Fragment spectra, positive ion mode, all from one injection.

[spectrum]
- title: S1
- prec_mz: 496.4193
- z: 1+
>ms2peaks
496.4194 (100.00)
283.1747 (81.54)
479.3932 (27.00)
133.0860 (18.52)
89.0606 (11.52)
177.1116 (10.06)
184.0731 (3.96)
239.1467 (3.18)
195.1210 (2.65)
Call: Ion C26H58NO7+, likely [M+NH4]+ of C26H54O7; structure open. Likely class: Organooxygen compounds. Estimated probability 0.99. RT 2.5 min.
Structure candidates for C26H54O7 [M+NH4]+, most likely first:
30% 3,6,9,12,15,18-Hexaoxadotriacontan-1-ol, CCCCCCCCCCCCCCOCCOCCOCCOCCOCCOCCO
7% CCCCCCCCCCCCC(C)OCCOCCOCCOCCOCCOCCO (in silico)
63% not listed
Peak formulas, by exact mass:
m/z 283.1747 C12H27O7+
m/z 479.3932 C26H55O7+
m/z 496.4194 C26H58NO7+ precursor

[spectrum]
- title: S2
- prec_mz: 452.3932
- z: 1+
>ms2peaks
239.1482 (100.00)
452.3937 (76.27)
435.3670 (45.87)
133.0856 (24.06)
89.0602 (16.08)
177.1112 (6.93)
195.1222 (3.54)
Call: Ion C24H54NO6+, likely [M+NH4]+ of C24H50O6; structure open. Likely class: Organooxygen compounds. Estimated probability 0.98. RT 2.6 min.
Structure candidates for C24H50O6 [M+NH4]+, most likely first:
43% CCCCCCCCCCCCCCOCCOCCOCCOCCOCCO
5% CCCCCCCCCCCCC(C)OCCOCCOCCOCCOCCO (in silico)
52% not listed
Peak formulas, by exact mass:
m/z 239.1482 C10H23O6+
m/z 435.3670 C24H51O6+
m/z 452.3937 C24H54NO6+ precursor

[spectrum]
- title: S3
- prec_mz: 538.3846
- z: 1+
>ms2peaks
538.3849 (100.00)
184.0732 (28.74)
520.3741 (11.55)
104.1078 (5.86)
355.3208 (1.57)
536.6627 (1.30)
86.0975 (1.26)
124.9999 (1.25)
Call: lysophosphatidylcholine; LPC 19:0; C27H56NO7P; [M+H]+. RT 2.7 min.
Peak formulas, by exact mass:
m/z 86.0975 C5H12N+
m/z 104.1078 C5H14NO+
m/z 124.9999 C2H6O4P+
m/z 184.0732 C5H15NO4P+
m/z 355.3208 C22H43O3+
m/z 520.3741 C27H55NO6P+
m/z 538.3849 C27H57NO7P+ precursor

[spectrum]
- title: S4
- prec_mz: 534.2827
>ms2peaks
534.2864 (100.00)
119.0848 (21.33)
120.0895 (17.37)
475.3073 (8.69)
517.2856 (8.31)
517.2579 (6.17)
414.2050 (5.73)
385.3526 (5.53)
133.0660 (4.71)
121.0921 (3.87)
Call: Unknown. RT 2.8 min.

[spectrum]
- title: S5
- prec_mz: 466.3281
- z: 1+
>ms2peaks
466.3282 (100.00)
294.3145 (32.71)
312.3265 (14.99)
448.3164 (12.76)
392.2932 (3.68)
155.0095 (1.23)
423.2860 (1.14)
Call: Ion C23H49NO6P+, likely [M+H]+ of C23H48NO6P; structure open. Likely class: Glycerophospholipids. Estimated probability 0.98. RT 2.9 min.
Peak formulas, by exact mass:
m/z 294.3145 C20H40N+
m/z 312.3265 C20H42NO+
m/z 392.2932 C20H43NO4P+
m/z 448.3164 C23H47NO5P+
m/z 466.3282 C23H49NO6P+ precursor

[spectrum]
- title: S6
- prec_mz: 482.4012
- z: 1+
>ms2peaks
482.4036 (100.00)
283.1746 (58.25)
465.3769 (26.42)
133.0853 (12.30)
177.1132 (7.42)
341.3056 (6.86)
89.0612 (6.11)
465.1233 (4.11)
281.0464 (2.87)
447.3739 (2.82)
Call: Ion C25H56NO7+, likely [M+NH4]+ of C25H52O7; structure open. Likely class: Organooxygen compounds. Estimated probability 0.91. RT 3.0 min.
Structure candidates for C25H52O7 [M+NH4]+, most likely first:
22% CCCCCCCCCCCCCOCCOCCOCCOCCOCCOCCO
10% CCCCCCCCCCCC(C)OCCOCCOCCOCCOCCOCCO (in silico)
68% not listed
Peak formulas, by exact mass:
m/z 283.1746 C12H27O7+
m/z 465.3769 C25H53O7+
m/z 482.4036 C25H56NO7+ precursor

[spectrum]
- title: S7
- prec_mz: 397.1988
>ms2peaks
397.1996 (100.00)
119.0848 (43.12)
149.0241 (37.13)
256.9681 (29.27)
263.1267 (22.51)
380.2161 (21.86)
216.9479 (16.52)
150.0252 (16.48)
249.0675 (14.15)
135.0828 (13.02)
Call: No confident match or formula. RT 3.1 min.

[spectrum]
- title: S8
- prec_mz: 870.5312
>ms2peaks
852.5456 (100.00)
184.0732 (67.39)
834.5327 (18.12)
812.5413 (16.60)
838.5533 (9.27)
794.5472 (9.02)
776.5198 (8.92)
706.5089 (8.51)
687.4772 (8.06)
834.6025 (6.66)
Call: Unassigned. RT 3.1 min.

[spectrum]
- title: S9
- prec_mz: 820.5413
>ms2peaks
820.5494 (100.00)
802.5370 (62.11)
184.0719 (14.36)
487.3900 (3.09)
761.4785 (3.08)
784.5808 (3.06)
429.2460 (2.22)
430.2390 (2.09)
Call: Not annotated. RT 3.5 min.

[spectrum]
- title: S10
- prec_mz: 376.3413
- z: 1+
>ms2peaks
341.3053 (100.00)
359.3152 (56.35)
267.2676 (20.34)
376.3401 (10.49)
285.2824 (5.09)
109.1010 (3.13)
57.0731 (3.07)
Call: Ion C21H46NO4+, likely [M+NH4]+ of C21H42O4; structure open. Likely class: Glycerolipids. Estimated probability 1.00. RT 3.7 min.
Peak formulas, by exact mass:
m/z 267.2676 C18H35O+
m/z 341.3053 C21H41O3+
m/z 359.3152 C21H43O4+
m/z 376.3401 C21H46NO4+ precursor

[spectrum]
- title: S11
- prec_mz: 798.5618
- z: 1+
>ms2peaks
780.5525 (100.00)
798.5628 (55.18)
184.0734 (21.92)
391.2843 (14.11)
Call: Ion C44H81NO9P+, likely [M+H]+ of C44H80NO9P; structure open. Likely class: Glycerophospholipids. Estimated probability 0.91. RT 4.0 min.
Peak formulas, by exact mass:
m/z 184.0734 C5H15NO4P+
m/z 391.2843 C24H39O4+
m/z 780.5525 C44H79NO8P+
m/z 798.5628 C44H81NO9P+ precursor

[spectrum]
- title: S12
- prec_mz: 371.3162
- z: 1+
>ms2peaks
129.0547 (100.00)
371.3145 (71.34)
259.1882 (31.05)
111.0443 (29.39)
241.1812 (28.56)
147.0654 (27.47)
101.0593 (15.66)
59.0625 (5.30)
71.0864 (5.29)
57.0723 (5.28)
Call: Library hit: Di(2-ethylhexyl) adipate; C22H42O4; [M+H]+; CCCCC(CC)COC(=O)CCCCC(=O)OCC(CC)CCCC. Belongs to Lipids and lipid-like molecules / Fatty Acyls. RT 4.2 min.
Peak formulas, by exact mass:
m/z 71.0864 C5H11+
m/z 101.0593 C5H9O2+
m/z 111.0443 C6H7O2+
m/z 129.0547 C6H9O3+
m/z 147.0654 C6H11O4+
m/z 241.1812 C14H25O3+ from *C(=O)CCCCC(=O)OCC(CC)CCCC
m/z 371.3145 C22H43O4+ precursor

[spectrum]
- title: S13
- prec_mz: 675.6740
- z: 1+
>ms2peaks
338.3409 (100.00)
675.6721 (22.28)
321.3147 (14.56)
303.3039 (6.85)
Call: Composition C44H87N2O2+; not identified further. Likely class: Fatty Acyls. Estimated probability 0.98. RT 4.5 min.
Peak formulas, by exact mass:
m/z 303.3039 C22H39+
m/z 321.3147 C22H41O+
m/z 338.3409 C22H44NO+
m/z 675.6721 C44H87N2O2+ precursor

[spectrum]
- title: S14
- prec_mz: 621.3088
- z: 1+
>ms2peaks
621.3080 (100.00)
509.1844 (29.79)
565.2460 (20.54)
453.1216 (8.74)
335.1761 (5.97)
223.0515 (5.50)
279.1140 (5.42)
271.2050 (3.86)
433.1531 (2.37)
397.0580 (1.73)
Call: Ion C33H51O7P2+, likely [M+H]+ of C33H50O7P2; structure open. Likely class: Benzene and substituted derivatives. Estimated probability 0.94. RT 4.7 min.
Structure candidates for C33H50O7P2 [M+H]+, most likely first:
30% CC(C)(C)c1ccc(OP2OCC3(CO2)COP(=O)(Oc2ccc(C(C)(C)C)cc2C(C)(C)C)OC3)c(C(C)(C)C)c1
4% CC(C)(C)c1ccc(OP2(=O)OCC3(CO2)COP(=O)(c2ccc(C(C)(C)C)cc2C(C)(C)C)OC3)c(C(C)(C)C)c1 (in silico)
66% not listed
Peak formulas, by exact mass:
m/z 223.0515 C11H12O3P+
m/z 271.2050 C19H27O+
m/z 397.0580 C17H19O7P2+
m/z 433.1531 C19H31O7P2+
m/z 453.1216 C21H27O7P2+
m/z 509.1844 C25H35O7P2+
m/z 565.2460 C29H43O7P2+
m/z 621.3080 C33H51O7P2+ precursor

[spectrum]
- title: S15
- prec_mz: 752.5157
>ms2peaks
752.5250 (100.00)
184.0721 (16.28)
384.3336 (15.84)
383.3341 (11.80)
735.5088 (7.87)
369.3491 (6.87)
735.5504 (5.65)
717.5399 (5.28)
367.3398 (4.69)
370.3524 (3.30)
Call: No annotation. RT 5.1 min.

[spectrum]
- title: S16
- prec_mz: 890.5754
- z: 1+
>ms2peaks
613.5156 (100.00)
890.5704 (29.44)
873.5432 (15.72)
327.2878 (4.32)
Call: Level 3: PI 37:4 | C46H81O13P | [M+NH4]+. RT 5.6 min.
Peak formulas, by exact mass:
m/z 327.2878 C20H39O3+
m/z 890.5704 C46H85NO13P+ precursor

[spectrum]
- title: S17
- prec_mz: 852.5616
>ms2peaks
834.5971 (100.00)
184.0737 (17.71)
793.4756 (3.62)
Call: Unknown. RT 5.7 min.

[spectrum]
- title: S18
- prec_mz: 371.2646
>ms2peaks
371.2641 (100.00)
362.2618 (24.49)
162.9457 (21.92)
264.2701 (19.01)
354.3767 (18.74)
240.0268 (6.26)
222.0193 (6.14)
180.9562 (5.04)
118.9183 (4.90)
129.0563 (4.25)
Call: Unknown. RT 5.9 min.

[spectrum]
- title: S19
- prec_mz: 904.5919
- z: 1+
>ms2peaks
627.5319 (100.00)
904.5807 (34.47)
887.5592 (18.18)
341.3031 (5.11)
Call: Ion C47H87NO13P+, likely [M+NH4]+ of C47H83O13P; structure open. Likely class: Glycerophospholipids. Estimated probability 0.99. RT 6.0 min.
Peak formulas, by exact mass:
m/z 341.3031 C21H41O3+

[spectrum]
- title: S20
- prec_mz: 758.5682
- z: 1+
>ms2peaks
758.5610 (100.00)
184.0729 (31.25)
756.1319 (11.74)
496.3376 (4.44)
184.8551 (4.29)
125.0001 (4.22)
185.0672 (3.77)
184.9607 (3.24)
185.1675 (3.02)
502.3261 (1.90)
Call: Level 3: PC 34:2 | C42H80NO8P | [M+H]+. Sum composition; the individual chains are not resolved. RT 6.2 min.
Peak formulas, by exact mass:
m/z 125.0001 C2H6O4P+
m/z 184.0729 C5H15NO4P+
m/z 496.3376 C24H51NO7P+

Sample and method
Species: Rattus norvegicus
Study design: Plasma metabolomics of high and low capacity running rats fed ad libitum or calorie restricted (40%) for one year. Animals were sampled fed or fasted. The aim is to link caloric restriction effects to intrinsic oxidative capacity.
Method: reversed phase LC-QTOF
Material: plasma
Genotype: low capacity runner
Feeding state: Fed
Treatment: caloric restriction 40%
Time: 52 weeks of diet
Study: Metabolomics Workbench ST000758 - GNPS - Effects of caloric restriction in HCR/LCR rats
